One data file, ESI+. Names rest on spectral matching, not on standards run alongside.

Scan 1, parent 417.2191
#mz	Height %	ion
417.2187	100	C23H30FN2O4+ precursor
339.1837	63
321.1733	37
357.1941	32	C21H27NO4+•
381.1956	30
399.2100	19
415.2015	17
340.1889	16
355.1787	12	C21H25NO4+•
358.2009	9	C21H28NO4+ loss of C2H2FN
159.0975	7
253.1791	7	C15H25O3+ loss of C8H5FN2O
337.1717	6	C21H22FN2O+ loss of C2H8O3
356.1825	6
159.0607	5	C11H8F+
197.1183	5	C8H18FO4+
400.2078	5
131.0627	5
382.2012	5
199.1319	5	C11H19O3+
299.1880	5
133.0772	4
Best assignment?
Best formula C23H29FN2O4 as [M+H]+; not identified further. Observed at 2.5 min.

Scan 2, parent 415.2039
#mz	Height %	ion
355.1812	100	C21H24FN2O2+ loss of C2H4O2
415.2032	100	C23H28FN2O4+ precursor
413.1871	37
353.1628	33	C21H23NO4+•
337.1723	25
397.1921	24	C23H26FN2O3+ loss of H2O
356.1849	23
357.1967	17	C21H26FN2O2+ loss of C2H2O2
313.1309	16	C18H19NO4+•
338.1756	10
354.1665	8
207.0845	8
395.1770	6
133.0771	6
389.1573	5
105.0431	5
398.1958	5
371.1749	5
161.0766	5	C11H10F+
131.0629	4
145.0836	4
163.0534	4	C13H7+
Annotation?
C23H28FN2O4+ fits the precursor and fragments; [M+H]+ of C23H27FN2O4. Structure not assigned. Observed at 3.3 min.

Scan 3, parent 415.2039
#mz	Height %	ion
415.2035	100	C23H28FN2O4+ precursor
353.1649	96	C21H22FN2O2+ loss of C2H6O2
413.1862	85
355.1808	67	C21H24FN2O2+ loss of C2H4O2
357.1600	32	C20H22FN2O3+ loss of C3H6O
371.1780	30
357.1941	29	C21H27NO4+•
354.1689	20
297.1333	14
356.1848	13
358.1970	9
372.1904	9
395.1776	9
397.1902	9
373.1892	7
335.1512	6
159.0939	6
145.0394	6	C8H5N2O+
173.1141	6
105.0454	6
147.0944	6
96.0532	6
What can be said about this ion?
C23H28FN2O4+ fits the precursor and fragments; [M+H]+ of C23H27FN2O4. Structure not assigned. Observed at 3.3 min.

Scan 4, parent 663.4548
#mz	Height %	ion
495.2632	100
551.3274	54	C34H48O4P+ loss of C8H16
439.1989	31
496.2673	30
607.3891	29	C38H56O4P+ loss of C4H8
552.3312	27
663.4558	12	C42H64O4P+ precursor
608.3946	11
440.2061	8
383.1357	6
497.2765	5
553.3305	5
660.5247	5
408.2834	4
661.5368	4
609.3969	3
600.5365	3
422.3019	2
441.2088	2
What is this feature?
[M+H]+, C42H63O4P, CC(C)(C)c1ccc(OP(=O)(Oc2ccc(C(C)(C)C)cc2C(C)(C)C)Oc2ccc(C(C)(C)C)cc2C(C)(C)C)c(C(C)(C)C)c1, Tris(2,4-di-tert-butylphenyl)phosphate [level 2]. Class: Organic phosphoric acids and derivatives. Observed at 11.0 min.

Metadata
Species: Sarcophyton glaucum
Instrument: maXis
Preparation in this study: Dried coral extracted with dichloromethane-methanol (1:1); reverse phase C18 LC, ESI positive, maXis QTOF; technical replicates and duplicate injections; internal standard added.
Setting: Wonder Channel
Extract: dichloromethane-methanol (1:1)
Strain: S. glaucum clade F
Material: soft coral crude extract
Method: C18 reverse phase, ESI positive, maXis
Latitude and longitude as deposited: 7.18 N, 134.36 E
Study: Sarcophyton coral samples from Palau
